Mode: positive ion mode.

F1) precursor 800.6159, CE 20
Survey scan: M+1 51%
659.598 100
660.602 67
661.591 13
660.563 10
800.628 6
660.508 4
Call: [M+H]+ of PE 40:2, C45H86NO8P (rule-based lipid annotation). Only the total of carbons and double bonds is known. Retention time: 337 s.
Assigned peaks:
660.602: C39H83NO4P+
659.598: C43H79O4+

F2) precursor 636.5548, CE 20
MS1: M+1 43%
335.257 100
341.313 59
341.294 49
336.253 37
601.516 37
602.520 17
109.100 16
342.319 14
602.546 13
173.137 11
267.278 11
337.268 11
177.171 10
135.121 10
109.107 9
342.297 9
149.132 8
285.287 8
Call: Composition C39H74NO5+; not identified further. Likely class: Glycerolipids. Estimated probability 0.90. Retention time: 319 s.
Assigned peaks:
601.516: C39H69O4+ (loss of H2O + NH3)
336.253: C20H34NO3+
335.257: C21H35O3+
149.132: C11H17+
109.100: C8H13+

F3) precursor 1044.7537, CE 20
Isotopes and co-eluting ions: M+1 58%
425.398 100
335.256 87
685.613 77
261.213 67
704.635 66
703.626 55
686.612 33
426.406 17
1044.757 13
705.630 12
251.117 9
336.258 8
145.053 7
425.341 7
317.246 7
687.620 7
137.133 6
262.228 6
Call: The ion is best explained as C57H106NO15+. Retention time: 335 s.
Assigned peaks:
1044.757: precursor
704.635: C41H86NO7+
703.626: C45H83O5+
686.612: C44H80NO4+
685.613: C45H81O4+
425.398: C27H53O3+
425.341: C29H45O2+
335.256: C21H35O3+
317.246: C21H33O2+
137.133: C10H17+

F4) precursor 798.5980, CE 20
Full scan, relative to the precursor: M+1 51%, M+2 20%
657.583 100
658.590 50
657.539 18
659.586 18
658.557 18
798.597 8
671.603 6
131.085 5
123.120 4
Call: phosphatidylethanolamine; PE 40:3; C45H84NO8P; [M+H]+. Retention time: 319 s.
Assigned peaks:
798.597: precursor
658.590: C39H81NO4P+
657.583: C43H77O4+
131.085: C10H11+

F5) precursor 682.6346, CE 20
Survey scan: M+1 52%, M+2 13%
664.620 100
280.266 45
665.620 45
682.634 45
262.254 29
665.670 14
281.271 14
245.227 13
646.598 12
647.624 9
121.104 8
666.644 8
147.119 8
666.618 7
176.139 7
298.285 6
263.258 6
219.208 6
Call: Ion C42H84NO5+, likely [M+H]+ of C42H83NO5; structure open. Likely class: Sphingolipids. Estimated probability 0.94. Retention time: 318 s.
Assigned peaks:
682.634: precursor
664.620: C42H82NO4+ (loss of H2O)
280.266: C18H34NO+
262.254: C18H32N+
245.227: C18H29+

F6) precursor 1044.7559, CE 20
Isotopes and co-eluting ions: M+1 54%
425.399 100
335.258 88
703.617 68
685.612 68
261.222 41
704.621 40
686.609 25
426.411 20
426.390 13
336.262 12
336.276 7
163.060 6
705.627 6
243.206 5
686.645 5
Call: Formula only (level 4): ion C57H106NO15+; adduct uncertain. Retention time: 331 s.
Assigned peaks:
705.627: C41H85O8+
704.621: C44H82NO5+
703.617: C45H83O5+
686.645: C45H84NO3+
686.609: C44H80NO4+
685.612: C45H81O4+
426.411: C30H52N+
426.390: C26H52NO3+
425.399: C27H53O3+
336.276: C17H38NO5+
335.258: C21H35O3+
261.222: C18H29O+
163.060: C6H11O5+

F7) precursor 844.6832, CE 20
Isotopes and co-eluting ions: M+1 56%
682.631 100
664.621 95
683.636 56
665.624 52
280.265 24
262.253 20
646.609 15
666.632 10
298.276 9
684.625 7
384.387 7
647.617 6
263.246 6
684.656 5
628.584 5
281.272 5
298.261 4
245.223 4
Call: Ion C48H94NO10+, likely [M+H]+ of C48H93NO10; structure open. Likely class: Sphingolipids. Estimated probability 0.96. Retention time: 318 s.
Assigned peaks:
684.656: C42H86NO5+
684.625: C45H82NO3+
683.636: C46H83O3+
682.631: C42H84NO5+
665.624: C46H81O2+
664.621: C42H82NO4+
647.617: C46H79O+
646.609: C42H80NO3+
628.584: C38H78NO5+
384.387: C24H50NO2+
298.276: C18H36NO2+
280.265: C18H34NO+
262.253: C18H32N+

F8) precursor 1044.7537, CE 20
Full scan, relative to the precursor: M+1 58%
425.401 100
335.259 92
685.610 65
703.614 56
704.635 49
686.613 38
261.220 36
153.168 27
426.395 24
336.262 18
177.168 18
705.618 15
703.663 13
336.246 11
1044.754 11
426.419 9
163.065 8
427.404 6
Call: Precursor ion composition C57H106NO15+; no structure assigned. Retention time: 334 s.
Assigned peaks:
1044.754: precursor
704.635: C41H86NO7+
703.663: C46H87O4+
703.614: C41H83O8+
686.613: C44H80NO4+
685.610: C45H81O4+
426.395: C26H52NO3+
425.401: C27H53O3+
335.259: C21H35O3+
261.220: C18H29O+

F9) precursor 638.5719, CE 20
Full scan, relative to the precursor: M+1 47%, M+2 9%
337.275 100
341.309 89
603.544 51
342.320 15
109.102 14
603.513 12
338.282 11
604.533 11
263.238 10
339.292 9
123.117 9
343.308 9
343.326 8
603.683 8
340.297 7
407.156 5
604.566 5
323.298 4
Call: Composition C39H76NO5+; not identified further. Likely class: Glycerolipids. Estimated probability 0.98. Retention time: 335 s.
Assigned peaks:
604.533: C38H70NO4+ (loss of CH6O)
339.292: C21H39O3+
337.275: C21H37O3+
263.238: C18H31O+
123.117: C9H15+
109.102: C8H13+

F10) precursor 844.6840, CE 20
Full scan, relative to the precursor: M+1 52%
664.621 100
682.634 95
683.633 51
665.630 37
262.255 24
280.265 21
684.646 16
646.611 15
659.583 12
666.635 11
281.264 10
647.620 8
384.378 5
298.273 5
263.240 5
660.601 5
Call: Ion C48H94NO10+, likely [M+H]+ of C48H93NO10; structure open. Likely class: Sphingolipids. Estimated probability 0.97. Retention time: 321 s.
Assigned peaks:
684.646: C42H86NO5+
683.633: C46H83O3+
682.634: C42H84NO5+
664.621: C42H82NO4+
659.583: C39H79O7+
646.611: C42H80NO3+
298.273: C18H36NO2+
280.265: C18H34NO+
262.255: C18H32N+

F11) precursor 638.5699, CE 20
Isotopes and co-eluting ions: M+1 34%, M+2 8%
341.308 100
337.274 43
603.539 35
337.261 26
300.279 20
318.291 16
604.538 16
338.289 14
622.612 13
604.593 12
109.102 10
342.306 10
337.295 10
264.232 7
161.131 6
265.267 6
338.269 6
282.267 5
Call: Composition C39H76NO5+; not identified further. Likely class: Glycerolipids. Estimated probability 0.99. Retention time: 336 s.
Assigned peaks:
603.539: C39H71O4+ (loss of H2O + NH3)
338.269: C20H36NO3+
337.274: C21H37O3+
264.232: C17H30NO+
161.131: C12H17+
109.102: C8H13+

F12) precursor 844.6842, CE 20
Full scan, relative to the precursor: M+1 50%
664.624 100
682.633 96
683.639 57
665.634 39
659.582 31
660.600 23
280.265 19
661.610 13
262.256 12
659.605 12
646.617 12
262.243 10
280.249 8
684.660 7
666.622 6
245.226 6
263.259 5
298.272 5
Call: Ion C48H94NO10+, likely [M+H]+ of C48H93NO10; structure open. Likely class: Sphingolipids. Estimated probability 0.93. Retention time: 323 s.
Assigned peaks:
684.660: C46H86NO2+
683.639: C46H83O3+
682.633: C42H84NO5+
666.622: C45H80NO2+
664.624: C42H82NO4+
661.610: C43H81O4+
659.582: C39H79O7+
646.617: C42H80NO3+
298.272: C18H36NO2+
280.265: C18H34NO+
262.256: C18H32N+
245.226: C18H29+

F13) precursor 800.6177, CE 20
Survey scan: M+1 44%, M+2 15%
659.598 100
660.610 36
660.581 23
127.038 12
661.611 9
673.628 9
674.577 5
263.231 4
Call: PE 40:2, C45H86NO8P, [M+H]+; phosphatidylethanolamine by its class-specific fragments. Retention time: 337 s.
Assigned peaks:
659.598: C43H79O4+
127.038: C6H7O3+

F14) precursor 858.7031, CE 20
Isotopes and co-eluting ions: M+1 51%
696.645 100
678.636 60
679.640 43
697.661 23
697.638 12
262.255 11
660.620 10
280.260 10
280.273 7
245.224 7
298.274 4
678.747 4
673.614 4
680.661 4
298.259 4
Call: Ion C49H96NO10+, likely [M+H]+ of C49H95NO10; structure open. Likely class: Sphingolipids. Estimated probability 0.97. Retention time: 333 s.
Assigned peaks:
697.638: C43H85O6+
696.645: C43H86NO5+
680.661: C43H86NO4+
679.640: C47H83O2+
678.636: C43H84NO4+
298.274: C18H36NO2+
262.255: C18H32N+
245.224: C18H29+

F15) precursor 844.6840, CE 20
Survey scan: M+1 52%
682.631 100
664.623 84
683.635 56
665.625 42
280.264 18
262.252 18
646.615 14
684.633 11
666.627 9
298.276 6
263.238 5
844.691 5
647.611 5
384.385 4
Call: Ion C48H94NO10+, likely [M+H]+ of C48H93NO10; structure open. Likely class: Sphingolipids. Estimated probability 0.97. Retention time: 320 s.
Assigned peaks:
844.691: precursor
684.633: C45H82NO3+
683.635: C46H83O3+
682.631: C42H84NO5+
664.623: C42H82NO4+
647.611: C46H79O+
646.615: C42H80NO3+
384.385: C24H50NO2+
298.276: C18H36NO2+
280.264: C18H34NO+
263.238: C18H31O+
262.252: C18H32N+

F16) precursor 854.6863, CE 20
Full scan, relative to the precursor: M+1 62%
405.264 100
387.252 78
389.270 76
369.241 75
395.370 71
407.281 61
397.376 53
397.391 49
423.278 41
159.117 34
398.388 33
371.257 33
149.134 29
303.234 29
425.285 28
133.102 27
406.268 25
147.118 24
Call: Composition C53H92NO7+; not identified further. Likely class: Steroids and steroid derivatives. Estimated probability 0.92. Retention time: 338 s.
Assigned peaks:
425.285: C31H37O+
407.281: C24H39O5+
405.264: C24H37O5+
395.370: C29H47+
389.270: C24H37O4+
387.252: C24H35O4+
371.257: C24H35O3+
369.241: C24H33O3+
303.234: C20H31O2+
159.117: C12H15+
149.134: C11H17+
147.118: C11H15+
133.102: C10H13+

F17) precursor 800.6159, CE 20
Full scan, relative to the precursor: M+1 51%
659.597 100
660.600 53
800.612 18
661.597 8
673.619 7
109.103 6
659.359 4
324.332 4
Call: PE 40:2, C45H86NO8P, [M+H]+; phosphatidylethanolamine by its class-specific fragments. Sum composition; the individual chains are not resolved. Retention time: 336 s.
Assigned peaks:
800.612: precursor
660.600: C39H83NO4P+
659.597: C43H79O4+

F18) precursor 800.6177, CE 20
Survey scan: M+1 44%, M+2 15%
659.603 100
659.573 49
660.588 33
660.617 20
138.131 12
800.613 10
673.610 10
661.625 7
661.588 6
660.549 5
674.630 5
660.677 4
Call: Fragments are those of a phosphatidylethanolamine. Mass fits PE 40:2, C45H86NO8P, as [M+H]+. Retention time: 338 s.
Assigned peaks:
800.613: precursor
659.603: C43H79O4+
659.573: C39H80O5P+

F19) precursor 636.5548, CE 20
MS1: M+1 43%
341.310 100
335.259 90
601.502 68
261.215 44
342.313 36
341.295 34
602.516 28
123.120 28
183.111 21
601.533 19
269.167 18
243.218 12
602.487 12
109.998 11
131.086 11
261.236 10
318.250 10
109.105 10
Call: Composition C39H74NO5+; not identified further. Likely class: Glycerolipids. Estimated probability 0.95. Retention time: 319 s.
Assigned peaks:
602.516: C38H68NO4+ (loss of CH6O)
335.259: C21H35O3+
131.086: C10H11+

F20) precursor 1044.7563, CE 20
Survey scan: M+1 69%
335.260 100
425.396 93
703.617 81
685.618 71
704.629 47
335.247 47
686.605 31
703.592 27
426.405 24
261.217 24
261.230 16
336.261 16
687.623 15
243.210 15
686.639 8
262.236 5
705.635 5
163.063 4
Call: Formula only (level 4): ion C57H106NO15+; adduct uncertain. Retention time: 333 s.
Assigned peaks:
703.617: C45H83O5+
703.592: C44H79O6+
687.623: C45H83O4+
686.639: C45H84NO3+
686.605: C44H80NO4+
685.618: C45H81O4+
425.396: C27H53O3+
335.260: C21H35O3+
243.210: C18H27+

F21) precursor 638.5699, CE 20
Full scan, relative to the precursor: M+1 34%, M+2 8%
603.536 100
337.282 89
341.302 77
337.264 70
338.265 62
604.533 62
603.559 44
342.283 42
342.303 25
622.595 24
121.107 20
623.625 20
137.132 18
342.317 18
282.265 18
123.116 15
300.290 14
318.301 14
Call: Composition C39H76NO5+; not identified further. Likely class: Glycerolipids. Estimated probability 0.97. Retention time: 337 s.
Assigned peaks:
604.533: C38H70NO4+ (loss of CH6O)
603.536: C39H71O4+ (loss of H2O + NH3)
342.317: C24H40N+
341.302: C21H41O3+
318.301: C18H40NO3+
300.290: C18H38NO2+
137.132: C10H17+
123.116: C9H15+

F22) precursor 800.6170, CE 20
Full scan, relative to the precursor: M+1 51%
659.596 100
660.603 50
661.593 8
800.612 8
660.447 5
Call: PE 40:2, C45H86NO8P, [M+H]+; phosphatidylethanolamine by its class-specific fragments. Only the total of carbons and double bonds is known. Retention time: 333 s.
Assigned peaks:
800.612: precursor
660.603: C39H83NO4P+
659.596: C43H79O4+

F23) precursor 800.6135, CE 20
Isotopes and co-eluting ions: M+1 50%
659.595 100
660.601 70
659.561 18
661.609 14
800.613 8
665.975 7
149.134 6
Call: phosphatidylethanolamine; PE 40:2; C45H86NO8P; [M+H]+. Retention time: 335 s.
Assigned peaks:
800.613: precursor
660.601: C39H83NO4P+
659.595: C43H79O4+
659.561: C42H75O5+
149.134: C11H17+

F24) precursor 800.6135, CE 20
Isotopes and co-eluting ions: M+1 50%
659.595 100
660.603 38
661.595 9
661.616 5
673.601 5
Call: Fragments are those of a phosphatidylethanolamine. Mass fits PE 40:2, C45H86NO8P, as [M+H]+. Only the total of carbons and double bonds is known. Retention time: 334 s.
Assigned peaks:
661.616: C43H81O4+
660.603: C39H83NO4P+
659.595: C43H79O4+

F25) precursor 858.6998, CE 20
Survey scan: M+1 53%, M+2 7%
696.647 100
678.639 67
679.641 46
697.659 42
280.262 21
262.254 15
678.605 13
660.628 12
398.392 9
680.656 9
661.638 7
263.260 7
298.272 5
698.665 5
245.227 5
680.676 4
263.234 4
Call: Ion C49H96NO10+, likely [M+H]+ of C49H95NO10; structure open. Likely class: Sphingolipids. Estimated probability 0.96. Retention time: 331 s.
Assigned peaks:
696.647: C43H86NO5+
680.676: C47H86NO+
680.656: C43H86NO4+
679.641: C47H83O2+
678.639: C43H84NO4+
678.605: C42H80NO5+
660.628: C43H82NO3+
298.272: C18H36NO2+
280.262: C18H34NO+
263.234: C18H31O+
262.254: C18H32N+
245.227: C18H29+

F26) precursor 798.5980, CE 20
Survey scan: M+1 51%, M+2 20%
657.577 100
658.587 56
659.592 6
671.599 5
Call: Level 3: PE 40:3 | C45H84NO8P | [M+H]+. Retention time: 319 s.
Assigned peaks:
671.599: C44H79O4+
658.587: C39H81NO4P+

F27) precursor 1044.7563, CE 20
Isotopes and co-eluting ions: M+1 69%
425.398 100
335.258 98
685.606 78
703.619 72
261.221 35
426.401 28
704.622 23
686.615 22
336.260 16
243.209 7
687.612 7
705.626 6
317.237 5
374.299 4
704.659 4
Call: Level 4: C57H106NO15+. Retention time: 334 s.
Assigned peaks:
704.659: C45H86NO4+
703.619: C45H83O5+
686.615: C44H80NO4+
685.606: C45H81O4+
425.398: C27H53O3+
335.258: C21H35O3+
261.221: C18H29O+
243.209: C18H27+

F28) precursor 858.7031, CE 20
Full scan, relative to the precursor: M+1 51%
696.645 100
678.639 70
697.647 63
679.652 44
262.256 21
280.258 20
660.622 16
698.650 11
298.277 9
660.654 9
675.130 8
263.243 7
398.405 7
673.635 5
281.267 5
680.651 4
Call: Ion C49H96NO10+, likely [M+H]+ of C49H95NO10; structure open. Likely class: Sphingolipids. Estimated probability 0.93. Retention time: 333 s.
Assigned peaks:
697.647: C47H85O3+
696.645: C43H86NO5+
680.651: C43H86NO4+
678.639: C43H84NO4+
673.635: C41H85O6+
298.277: C18H36NO2+

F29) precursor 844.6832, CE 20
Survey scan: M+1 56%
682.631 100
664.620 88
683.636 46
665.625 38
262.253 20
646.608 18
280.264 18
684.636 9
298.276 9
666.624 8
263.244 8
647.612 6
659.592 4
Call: Ion C48H94NO10+, likely [M+H]+ of C48H93NO10; structure open. Likely class: Sphingolipids. Estimated probability 0.98. Retention time: 319 s.
Assigned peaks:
682.631: C42H84NO5+
664.620: C42H82NO4+
646.608: C42H80NO3+
298.276: C18H36NO2+
280.264: C18H34NO+
262.253: C18H32N+

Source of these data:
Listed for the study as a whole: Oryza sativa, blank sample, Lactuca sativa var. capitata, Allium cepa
MS platform: Waters Xevo G2 Q-Tof
Run details: organism: Cucumis sativus; tissue: fruit storage parenchyma(fruit flesh)
Project: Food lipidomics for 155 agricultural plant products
